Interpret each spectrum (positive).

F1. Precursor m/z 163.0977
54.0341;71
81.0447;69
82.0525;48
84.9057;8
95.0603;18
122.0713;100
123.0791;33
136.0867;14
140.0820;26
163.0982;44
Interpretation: Ion formula C8H11N4+; adduct and structure open. Elutes at 9.5 min.
Peaks:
- m/z 54.0341 C3H4N+
- m/z 81.0447 C4H5N2+
- m/z 95.0603 C5H7N2+
- m/z 122.0713 C6H8N3+
- m/z 123.0791 C6H9N3+•
- m/z 136.0867 C7H10N3+
- m/z 163.0982 C8H11N4+ (precursor)

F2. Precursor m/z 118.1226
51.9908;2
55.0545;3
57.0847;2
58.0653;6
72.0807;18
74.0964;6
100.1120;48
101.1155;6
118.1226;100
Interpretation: C6H16NO+; most likely C6H15NO as [M+H]+. No structure assigned. Elutes at 9.5 min.
Candidates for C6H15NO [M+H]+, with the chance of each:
- 37% N,N-Diethylethanolamine, CCN(CC)CCO
- 7% 3-(ethylamino)butan-2-ol, CCNC(C)C(C)O
- 56% none of these
Peaks:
- m/z 55.0545 C4H7+
- m/z 58.0653 C3H8N+
- m/z 72.0807 C4H10N+
- m/z 74.0964 C4H12N+
- m/z 100.1120 C6H14N+
- m/z 118.1226 C6H16NO+ (precursor)

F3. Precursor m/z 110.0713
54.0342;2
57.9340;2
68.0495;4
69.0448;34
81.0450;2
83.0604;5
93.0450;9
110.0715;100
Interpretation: Ion formula C5H8N3+; adduct and structure open. Elutes at 9.5 min.
Peaks:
- m/z 54.0342 C3H4N+
- m/z 68.0495 C4H6N+
- m/z 69.0448 C3H5N2+
- m/z 81.0450 C4H5N2+
- m/z 83.0604 C4H7N2+
- m/z 93.0450 C5H5N2+
- m/z 110.0715 C5H8N3+ (precursor)

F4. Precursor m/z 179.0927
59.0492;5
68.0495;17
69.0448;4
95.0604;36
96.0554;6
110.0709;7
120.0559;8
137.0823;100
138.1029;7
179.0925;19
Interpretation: C8H11N4O+; most likely C8H10N4O as [M+H]+. No structure assigned. Elutes at 9.5 min.
Peaks:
- m/z 59.0492 C3H7O+
- m/z 68.0495 C4H6N+
- m/z 69.0448 C3H5N2+
- m/z 95.0604 C5H7N2+
- m/z 96.0554 C4H6N3+
- m/z 110.0709 C5H8N3+
- m/z 120.0559 C6H6N3+
- m/z 137.0823 C6H9N4+
- m/z 179.0925 C8H11N4O+ (precursor)

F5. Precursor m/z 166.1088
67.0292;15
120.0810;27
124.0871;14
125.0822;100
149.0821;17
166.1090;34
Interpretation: Ion formula C7H12N5+; adduct and structure open. Elutes at 9.5 min.
Peaks:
- m/z 67.0292 C3H3N2+
- m/z 124.0871 C6H10N3+
- m/z 125.0822 C5H9N4+
- m/z 149.0821 C7H9N4+
- m/z 166.1090 C7H12N5+ (precursor)

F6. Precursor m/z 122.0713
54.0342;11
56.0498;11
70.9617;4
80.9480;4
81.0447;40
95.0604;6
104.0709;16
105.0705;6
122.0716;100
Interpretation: Ion formula C6H8N3+; adduct and structure open. Elutes at 9.5 min.
Peaks:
- m/z 54.0342 C3H4N+
- m/z 56.0498 C3H6N+
- m/z 81.0447 C4H5N2+
- m/z 95.0604 C5H7N2+
- m/z 122.0716 C6H8N3+ (precursor)

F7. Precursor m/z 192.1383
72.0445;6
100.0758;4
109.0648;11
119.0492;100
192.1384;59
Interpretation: Ion formula C12H18NO+; adduct and structure open. Likely class: Benzene and substituted derivatives. Elutes at 9.3 min.
Peaks:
- m/z 72.0445 C3H6NO+
- m/z 109.0648 C7H9O+
- m/z 119.0492 C8H7O+
- m/z 192.1384 C12H18NO+ (precursor)

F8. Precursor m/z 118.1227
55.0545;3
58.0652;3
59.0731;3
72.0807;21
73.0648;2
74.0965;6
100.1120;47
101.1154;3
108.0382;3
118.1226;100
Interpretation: C6H16NO+; most likely C6H15NO as [M+H]+. No structure assigned. Elutes at 9.5 min.
Candidates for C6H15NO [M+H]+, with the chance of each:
- 38% N,N-Diethylethanolamine, CCN(CC)CCO
- 7% 3-(ethylamino)butan-2-ol, CCNC(C)C(C)O
- 55% none of these
Peaks:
- m/z 55.0545 C4H7+
- m/z 58.0652 C3H8N+
- m/z 72.0807 C4H10N+
- m/z 73.0648 C4H9O+
- m/z 74.0965 C4H12N+
- m/z 100.1120 C6H14N+
- m/z 118.1226 C6H16NO+ (precursor)

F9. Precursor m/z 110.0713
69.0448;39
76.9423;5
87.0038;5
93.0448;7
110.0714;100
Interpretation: Ion formula C5H8N3+; adduct and structure open. Elutes at 9.3 min.
Peaks:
- m/z 69.0448 C3H5N2+
- m/z 93.0448 C5H5N2+
- m/z 110.0714 C5H8N3+ (precursor)

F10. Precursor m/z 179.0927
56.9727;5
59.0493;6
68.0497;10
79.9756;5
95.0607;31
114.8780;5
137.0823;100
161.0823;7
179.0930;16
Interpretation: Ion formula C8H11N4O+; adduct and structure open. Elutes at 9.4 min.
Peaks:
- m/z 59.0493 C3H7O+
- m/z 68.0497 C4H6N+
- m/z 95.0607 C5H7N2+
- m/z 137.0823 C6H9N4+
- m/z 161.0823 C8H9N4+
- m/z 179.0930 C8H11N4O+ (precursor)

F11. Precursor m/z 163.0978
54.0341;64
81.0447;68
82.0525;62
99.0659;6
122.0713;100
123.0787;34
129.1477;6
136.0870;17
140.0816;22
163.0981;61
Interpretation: Ion formula C8H11N4+; adduct and structure open. Elutes at 9.4 min.
Peaks:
- m/z 54.0341 C3H4N+
- m/z 81.0447 C4H5N2+
- m/z 122.0713 C6H8N3+
- m/z 123.0787 C6H9N3+•
- m/z 136.0870 C7H10N3+
- m/z 163.0981 C8H11N4+ (precursor)

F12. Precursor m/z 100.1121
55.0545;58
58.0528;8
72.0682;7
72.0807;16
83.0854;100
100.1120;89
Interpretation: Ion formula C6H14N+; adduct and structure open. Likely class: Organonitrogen compounds. Elutes at 9.3 min.
Peaks:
- m/z 55.0545 C4H7+
- m/z 72.0807 C4H10N+
- m/z 83.0854 C6H11+
- m/z 100.1120 C6H14N+ (precursor)

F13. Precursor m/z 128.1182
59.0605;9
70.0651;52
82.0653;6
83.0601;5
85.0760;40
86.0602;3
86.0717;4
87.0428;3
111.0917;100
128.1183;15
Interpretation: C6H14N3+; most likely C6H13N3 as [M+H]+. No structure assigned. Elutes at 9.3 min.
Candidates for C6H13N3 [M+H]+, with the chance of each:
- 23% 2-(2-methyl-4,5-dihydroimidazol-1-yl)ethanamine, CC1=NCCN1CCN
- 6% (2-methyl-1,4,5,6-tetrahydropyrimidin-6-yl)methanamine, CC1=NCCC(CN)N1
- 4% 2,6-dimethyl-1,4,5,6-tetrahydropyrimidin-4-amine, CC1=NC(N)CC(C)N1
- 67% none of these
Peaks:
- m/z 59.0605 C2H7N2+
- m/z 70.0651 C4H8N+
- m/z 82.0653 C5H8N+
- m/z 83.0601 C4H7N2+
- m/z 85.0760 C4H9N2+
- m/z 86.0717 C3H8N3+
- m/z 111.0917 C6H11N2+
- m/z 128.1183 C6H14N3+ (precursor)

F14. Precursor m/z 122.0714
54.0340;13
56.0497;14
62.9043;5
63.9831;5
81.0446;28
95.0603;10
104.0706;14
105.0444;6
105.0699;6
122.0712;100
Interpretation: Ion formula C6H8N3+; adduct and structure open. Elutes at 9.5 min.
Peaks:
- m/z 54.0340 C3H4N+
- m/z 56.0497 C3H6N+
- m/z 81.0446 C4H5N2+
- m/z 95.0603 C5H7N2+
- m/z 105.0444 C6H5N2+
- m/z 122.0712 C6H8N3+ (precursor)

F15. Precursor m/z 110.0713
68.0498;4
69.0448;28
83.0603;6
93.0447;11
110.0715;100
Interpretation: Ion formula C5H8N3+; adduct and structure open. Elutes at 9.3 min.
Peaks:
- m/z 68.0498 C4H6N+
- m/z 69.0448 C3H5N2+
- m/z 83.0603 C4H7N2+
- m/z 93.0447 C5H5N2+
- m/z 110.0715 C5H8N3+ (precursor)

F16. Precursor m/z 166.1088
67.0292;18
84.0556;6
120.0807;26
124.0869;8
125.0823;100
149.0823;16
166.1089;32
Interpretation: Ion formula C7H12N5+; adduct and structure open. Elutes at 9.4 min.
Peaks:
- m/z 67.0292 C3H3N2+
- m/z 84.0556 C3H6N3+
- m/z 124.0869 C6H10N3+
- m/z 125.0823 C5H9N4+
- m/z 149.0823 C7H9N4+
- m/z 166.1089 C7H12N5+ (precursor)

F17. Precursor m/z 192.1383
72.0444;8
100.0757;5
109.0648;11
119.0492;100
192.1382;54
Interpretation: Ion formula C12H18NO+; adduct and structure open. Likely class: Benzene and substituted derivatives. Elutes at 9.4 min.
Peaks:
- m/z 72.0444 C3H6NO+
- m/z 100.0757 C5H10NO+
- m/z 109.0648 C7H9O+
- m/z 119.0492 C8H7O+
- m/z 192.1382 C12H18NO+ (precursor)

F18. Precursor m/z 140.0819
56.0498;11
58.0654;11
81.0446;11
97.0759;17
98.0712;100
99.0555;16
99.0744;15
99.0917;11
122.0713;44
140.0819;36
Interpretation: Ion formula C6H10N3O+; adduct and structure open. Elutes at 9.4 min.
Peaks:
- m/z 56.0498 C3H6N+
- m/z 58.0654 C3H8N+
- m/z 81.0446 C4H5N2+
- m/z 97.0759 C5H9N2+
- m/z 98.0712 C4H8N3+
- m/z 99.0555 C4H7N2O+
- m/z 122.0713 C6H8N3+
- m/z 140.0819 C6H10N3O+ (precursor)

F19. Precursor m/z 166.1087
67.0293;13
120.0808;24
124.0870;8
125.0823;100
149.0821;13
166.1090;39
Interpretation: Ion formula C7H12N5+; adduct and structure open. Elutes at 9.4 min.
Peaks:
- m/z 67.0293 C3H3N2+
- m/z 124.0870 C6H10N3+
- m/z 125.0823 C5H9N4+
- m/z 149.0821 C7H9N4+
- m/z 166.1090 C7H12N5+ (precursor)

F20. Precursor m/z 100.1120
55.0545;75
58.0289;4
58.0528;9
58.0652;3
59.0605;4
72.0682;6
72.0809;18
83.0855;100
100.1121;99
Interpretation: Ion formula C6H14N+; adduct and structure open. Likely class: Organonitrogen compounds. Elutes at 9.4 min.
Peaks:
- m/z 55.0545 C4H7+
- m/z 72.0809 C4H10N+
- m/z 83.0855 C6H11+
- m/z 100.1121 C6H14N+ (precursor)

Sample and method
Species: Mus musculus
Instrument: Q Exactive
Preparation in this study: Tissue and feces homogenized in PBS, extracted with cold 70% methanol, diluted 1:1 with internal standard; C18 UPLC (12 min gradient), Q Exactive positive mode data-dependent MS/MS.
Material: cecum
Extract: 70% methanol
Data set: BAAT knockout mouse metabolome
Tags: Mouse, bile acid, BAAT
Repository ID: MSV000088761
